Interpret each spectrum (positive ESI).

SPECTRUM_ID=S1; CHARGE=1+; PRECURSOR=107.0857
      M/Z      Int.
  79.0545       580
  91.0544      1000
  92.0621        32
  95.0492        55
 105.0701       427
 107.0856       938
Ion formula C8H11+; adduct and structure open. (p = 1.00). RT = 0.9 min.
Peak assignments: m/z 107.0856 C8H11+ precursor; m/z 91.0544 C7H7+ loss of CH4; m/z 79.0545 C6H7+ loss of C2H4
Ranked candidates for C8H12O [M+H-H2O]+: 2,5-dimethylcyclohexa-2,4-dien-1-ol, CC1=CC=C(C)C(O)C1: 0.07; 1,5-dimethylcyclohexa-2,4-dien-1-ol, CC1=CC=CC(C)(O)C1: 0.06; 1,4-dimethylcyclohexa-2,4-dien-1-ol, CC1=CCC(C)(O)C=C1: 0.05; something else: 0.82

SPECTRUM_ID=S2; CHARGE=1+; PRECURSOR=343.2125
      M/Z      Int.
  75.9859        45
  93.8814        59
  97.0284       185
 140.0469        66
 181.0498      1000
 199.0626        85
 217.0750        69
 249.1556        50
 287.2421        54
No confident match or formula. RT = 0.9 min

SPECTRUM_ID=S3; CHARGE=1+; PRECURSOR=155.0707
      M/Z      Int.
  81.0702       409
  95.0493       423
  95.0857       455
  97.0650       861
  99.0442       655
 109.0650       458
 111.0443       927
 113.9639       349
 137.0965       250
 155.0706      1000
Ion formula C8H11O3+; adduct and structure open. (p = 1.00). RT = 0.9 min.
Peak assignments: m/z 155.0706 C8H11O3+ precursor; m/z 111.0443 C6H7O2+ loss of C2H4O; m/z 109.0650 C7H9O+ loss of CH2O2; m/z 99.0442 C5H7O2+ loss of C3H4O; m/z 97.0650 C6H9O+ loss of C2H2O2; m/z 95.0493 C6H7O+ loss of C2H4O2; m/z 81.0702 C6H9+ loss of C2H2O3

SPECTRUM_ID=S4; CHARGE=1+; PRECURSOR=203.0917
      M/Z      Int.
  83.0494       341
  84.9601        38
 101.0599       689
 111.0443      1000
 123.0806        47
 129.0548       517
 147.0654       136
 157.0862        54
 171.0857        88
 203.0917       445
Likely formula C9H14O5 ([M+H]+, ion C9H15O5+). (p = 0.72). RT = 0.9 min.
Peak assignments: m/z 203.0917 C9H15O5+ precursor; m/z 157.0862 C8H13O3+ loss of CH2O2; m/z 147.0654 C6H11O4+ loss of C3H4O; m/z 129.0548 C6H9O3+ loss of C3H6O2; m/z 111.0443 C6H7O2+ loss of C3H8O3; m/z 101.0599 C5H9O2+; m/z 83.0494 C5H7O+
Ranked candidates: 6-(2,3-dihydroxypropoxy)-6-oxohexanoic acid, O=C(O)CCCCC(=O)OCC(O)CO as [M+H-H2O]+: 0.09; 6-(oxiran-2-ylmethoxy)-6-oxohexanoic acid, O=C(O)CCCCC(=O)OCC1CO1 as [M+H]+: 0.03; O=C1CCCCC(=O)OCC(O)CO1 as [M+H]+ (in silico): 0.03; something else: 0.85

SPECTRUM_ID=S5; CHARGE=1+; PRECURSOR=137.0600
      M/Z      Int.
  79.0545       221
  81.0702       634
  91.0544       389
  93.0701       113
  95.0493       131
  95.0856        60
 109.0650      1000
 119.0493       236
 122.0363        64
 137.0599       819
Ion formula C8H9O2+; adduct and structure open. (p = 1.00). RT = 0.9 min.
Peak assignments: m/z 137.0599 C8H9O2+ precursor; m/z 119.0493 C8H7O+ loss of H2O; m/z 109.0650 C7H9O+ loss of CO; m/z 95.0493 C6H7O+ loss of C2H2O; m/z 93.0701 C7H9+ loss of CO2; m/z 91.0544 C7H7+ loss of CH2O2; m/z 81.0702 C6H9+ loss of C2O2; m/z 79.0545 C6H7+ loss of C2H2O2

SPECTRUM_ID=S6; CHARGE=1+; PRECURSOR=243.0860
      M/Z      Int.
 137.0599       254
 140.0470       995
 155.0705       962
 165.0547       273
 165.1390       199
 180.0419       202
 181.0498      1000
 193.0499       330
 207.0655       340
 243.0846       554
Unknown. RT = 1.0 min

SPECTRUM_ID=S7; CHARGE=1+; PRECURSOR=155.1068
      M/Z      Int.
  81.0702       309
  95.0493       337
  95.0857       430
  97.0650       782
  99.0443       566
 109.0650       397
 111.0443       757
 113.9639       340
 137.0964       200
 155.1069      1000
Ion formula C9H15O2+; adduct and structure open. (p = 1.00). RT = 1.0 min.
Peak assignments: m/z 155.1069 C9H15O2+ precursor; m/z 137.0964 C9H13O+ loss of H2O; m/z 111.0443 C6H7O2+ loss of C3H8; m/z 109.0650 C7H9O+ loss of C2H6O; m/z 99.0443 C5H7O2+ loss of C4H8; m/z 97.0650 C6H9O+ loss of C3H6O; m/z 95.0857 C7H11+ loss of C2H4O2; m/z 95.0493 C6H7O+ loss of C3H8O; m/z 81.0702 C6H9+ loss of C3H6O2

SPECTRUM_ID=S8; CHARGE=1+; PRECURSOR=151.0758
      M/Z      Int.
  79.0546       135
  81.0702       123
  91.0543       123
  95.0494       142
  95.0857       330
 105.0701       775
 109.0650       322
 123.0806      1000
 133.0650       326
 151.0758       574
Ion formula C9H11O2+; adduct and structure open. (p = 1.00). RT = 1.0 min.
Peak assignments: m/z 151.0758 C9H11O2+ precursor; m/z 133.0650 C9H9O+ loss of H2O; m/z 109.0650 C7H9O+ loss of C2H2O; m/z 105.0701 C8H9+ loss of CH2O2; m/z 95.0857 C7H11+ loss of C2O2; m/z 95.0494 C6H7O+ loss of C3H4O; m/z 91.0543 C7H7+ loss of C2H4O2; m/z 81.0702 C6H9+ loss of C3H2O2; m/z 79.0546 C6H7+ loss of C3H4O2

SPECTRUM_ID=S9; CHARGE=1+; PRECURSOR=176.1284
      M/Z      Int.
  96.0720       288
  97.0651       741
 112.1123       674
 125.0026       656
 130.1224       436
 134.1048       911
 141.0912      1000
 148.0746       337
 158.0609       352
Ion formula C8H18NO3+; adduct and structure open. (p = 0.98). RT = 1.0 min.
Peak assignments: m/z 141.0912 C8H13O2+ loss of H2O + NH3; m/z 130.1224 C7H16NO+ loss of CH2O2; m/z 112.1123 C7H14N+ loss of CH2O2 + H2O; m/z 97.0651 C6H9O+ loss of C2H9NO2

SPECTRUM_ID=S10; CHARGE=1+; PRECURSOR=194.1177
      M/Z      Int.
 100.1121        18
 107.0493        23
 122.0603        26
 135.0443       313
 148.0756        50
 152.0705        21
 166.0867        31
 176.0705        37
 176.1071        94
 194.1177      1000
Likely formula C11H15NO2 ([M+H]+, ion C11H16NO2+). (p = 0.82). RT = 1.0 min.
Peak assignments: m/z 194.1177 C11H16NO2+ precursor; m/z 176.1071 C11H14NO+ loss of H2O; m/z 166.0867 C9H12NO2+ loss of C2H4; m/z 152.0705 C8H10NO2+ loss of C3H6; m/z 148.0756 C9H10NO+ loss of C2H6O; m/z 135.0443 C8H7O2+ loss of C3H9N; m/z 122.0603 C7H8NO+ loss of C4H8O; m/z 107.0493 C7H7O+ loss of C4H9NO
Ranked candidates for C11H15NO2 [M+H]+: 2-phenyl-2-(propylamino)acetic acid, CCCNC(C(=O)O)c1ccccc1: 0.13; 2-phenyl-2-(trimethylazaniumyl)acetate, C[N+](C)(C)C(C(=O)[O-])c1ccccc1: 0.07; something else: 0.80

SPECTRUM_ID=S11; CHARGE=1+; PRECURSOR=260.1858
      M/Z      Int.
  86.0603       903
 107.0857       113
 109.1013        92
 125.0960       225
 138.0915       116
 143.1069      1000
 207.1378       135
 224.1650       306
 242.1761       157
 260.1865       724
Ion formula C13H26NO4+; adduct and structure open. (p = 0.99). RT = 1.0 min.
Peak assignments: m/z 260.1865 C13H26NO4+ precursor; m/z 242.1761 C13H24NO3+ loss of H2O; m/z 224.1650 C13H22NO2+ loss of 2 H2O; m/z 207.1378 C13H19O2+ loss of 2 H2O + NH3; m/z 143.1069 C8H15O2+; m/z 138.0915 C8H12NO+; m/z 109.1013 C8H13+; m/z 107.0857 C8H11+; m/z 86.0603 C4H8NO+

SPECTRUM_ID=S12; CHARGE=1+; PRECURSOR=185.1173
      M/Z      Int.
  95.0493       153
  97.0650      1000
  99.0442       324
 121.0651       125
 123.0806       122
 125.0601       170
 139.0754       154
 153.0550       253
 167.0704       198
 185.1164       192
Likely formula C10H16O3 ([M+H]+, ion C10H17O3+). (p = 0.85). RT = 1.1 min.
Peak assignments: m/z 185.1164 C10H17O3+ precursor; m/z 139.0754 C8H11O2+ loss of C2H6O; m/z 125.0601 C7H9O2+ loss of C3H8O; m/z 121.0651 C8H9O+ loss of C2H8O2; m/z 99.0442 C5H7O2+ loss of C5H10O; m/z 97.0650 C6H9O+ loss of C4H8O2; m/z 95.0493 C6H7O+ loss of C4H10O2

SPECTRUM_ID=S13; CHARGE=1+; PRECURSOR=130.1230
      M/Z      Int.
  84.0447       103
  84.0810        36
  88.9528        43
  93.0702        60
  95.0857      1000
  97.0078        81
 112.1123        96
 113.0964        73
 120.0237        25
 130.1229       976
Ion formula C7H16NO+; adduct and structure open. (p = 1.00). RT = 1.2 min.
Peak assignments: m/z 130.1229 C7H16NO+ precursor; m/z 113.0964 C7H13O+ loss of NH3; m/z 112.1123 C7H14N+ loss of H2O; m/z 95.0857 C7H11+ loss of H2O + NH3

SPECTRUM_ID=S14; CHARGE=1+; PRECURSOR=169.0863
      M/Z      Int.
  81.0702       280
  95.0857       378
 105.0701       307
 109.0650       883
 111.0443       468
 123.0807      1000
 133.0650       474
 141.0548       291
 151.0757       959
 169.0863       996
Ion formula C9H13O3+; adduct and structure open. (p = 1.00). RT = 1.2 min.
Peak assignments: m/z 169.0863 C9H13O3+ precursor; m/z 151.0757 C9H11O2+ loss of H2O; m/z 141.0548 C7H9O3+ loss of C2H4; m/z 133.0650 C9H9O+ loss of 2 H2O; m/z 111.0443 C6H7O2+ loss of C3H6O; m/z 109.0650 C7H9O+ loss of C2H4O2; m/z 105.0701 C8H9+ loss of CH2O2 + H2O; m/z 95.0857 C7H11+ loss of C2H2O3; m/z 81.0702 C6H9+ loss of C3H4O3

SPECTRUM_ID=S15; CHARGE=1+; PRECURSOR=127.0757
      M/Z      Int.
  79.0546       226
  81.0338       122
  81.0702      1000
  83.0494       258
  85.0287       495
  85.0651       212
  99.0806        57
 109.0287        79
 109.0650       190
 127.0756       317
Ion formula C7H11O2+; adduct and structure open. (p = 1.00). RT = 1.2 min.
Peak assignments: m/z 127.0756 C7H11O2+ precursor; m/z 109.0650 C7H9O+ loss of H2O; m/z 99.0806 C6H11O+ loss of CO; m/z 85.0651 C5H9O+ loss of C2H2O; m/z 85.0287 C4H5O2+ loss of C3H6; m/z 83.0494 C5H7O+ loss of C2H4O; m/z 81.0702 C6H9+ loss of CH2O2; m/z 81.0338 C5H5O+ loss of C2H6O; m/z 79.0546 C6H7+ loss of CH4O2

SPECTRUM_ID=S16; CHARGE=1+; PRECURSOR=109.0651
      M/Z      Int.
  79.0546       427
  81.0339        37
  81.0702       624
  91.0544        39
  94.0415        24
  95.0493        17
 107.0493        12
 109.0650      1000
Ion formula C7H9O+; adduct and structure open. (p = 1.00). RT = 1.2 min.
Peak assignments: m/z 109.0650 C7H9O+ precursor; m/z 91.0544 C7H7+ loss of H2O; m/z 81.0702 C6H9+ loss of CO; m/z 81.0339 C5H5O+ loss of C2H4; m/z 79.0546 C6H7+ loss of CH2O

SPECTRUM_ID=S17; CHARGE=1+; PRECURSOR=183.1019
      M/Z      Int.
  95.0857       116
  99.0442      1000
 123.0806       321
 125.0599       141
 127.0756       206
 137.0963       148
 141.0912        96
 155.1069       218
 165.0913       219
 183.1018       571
Ion formula C10H15O3+; adduct and structure open. (p = 1.00). RT = 1.2 min.
Peak assignments: m/z 183.1018 C10H15O3+ precursor; m/z 165.0913 C10H13O2+ loss of H2O; m/z 155.1069 C9H15O2+ loss of CO; m/z 141.0912 C8H13O2+ loss of C2H2O; m/z 137.0963 C9H13O+ loss of CH2O2; m/z 127.0756 C7H11O2+ loss of C3H4O; m/z 125.0599 C7H9O2+ loss of C3H6O; m/z 99.0442 C5H7O2+ loss of C5H8O; m/z 95.0857 C7H11+ loss of C3H4O3

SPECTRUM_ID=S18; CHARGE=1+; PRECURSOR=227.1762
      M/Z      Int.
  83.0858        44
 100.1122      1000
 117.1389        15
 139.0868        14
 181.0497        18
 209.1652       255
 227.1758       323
Ion formula C12H23N2O2+; adduct and structure open. (p = 1.00). RT = 1.3 min.
Peak assignments: m/z 227.1758 C12H23N2O2+ precursor; m/z 209.1652 C12H21N2O+ loss of H2O; m/z 100.1122 C6H14N+; m/z 83.0858 C6H11+

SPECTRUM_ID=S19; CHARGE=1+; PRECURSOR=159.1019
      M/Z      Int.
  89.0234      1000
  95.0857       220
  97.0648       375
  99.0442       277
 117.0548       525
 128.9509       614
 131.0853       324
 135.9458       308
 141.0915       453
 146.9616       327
Likely formula C8H14O3 ([M+H]+, ion C8H15O3+). (p = 0.94). RT = 1.3 min.
Peak assignments: m/z 141.0915 C8H13O2+ loss of H2O; m/z 117.0548 C5H9O3+ loss of C3H6; m/z 99.0442 C5H7O2+ loss of C3H8O; m/z 97.0648 C6H9O+ loss of C2H6O2; m/z 95.0857 C7H11+ loss of CH2O2 + H2O; m/z 89.0234 C3H5O3+ loss of C5H10

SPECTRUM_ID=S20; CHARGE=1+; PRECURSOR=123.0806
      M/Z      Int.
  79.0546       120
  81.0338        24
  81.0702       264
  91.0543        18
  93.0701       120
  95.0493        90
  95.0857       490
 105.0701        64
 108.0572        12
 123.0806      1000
Ion formula C8H11O+; adduct and structure open. (p = 1.00). RT = 1.4 min.
Peak assignments: m/z 105.0701 C8H9+ loss of H2O; m/z 95.0857 C7H11+ loss of CO; m/z 95.0493 C6H7O+ loss of C2H4; m/z 93.0701 C7H9+ loss of CH2O; m/z 81.0702 C6H9+ loss of C2H2O; m/z 81.0338 C5H5O+ loss of C3H6; m/z 79.0546 C6H7+ loss of C2H4O

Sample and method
Source given for the study: Homo sapiens
Instrument: Q Exactive
Run details: extract: ethanol; setting: house; material: surface swab
Project: Homechem LCMS data
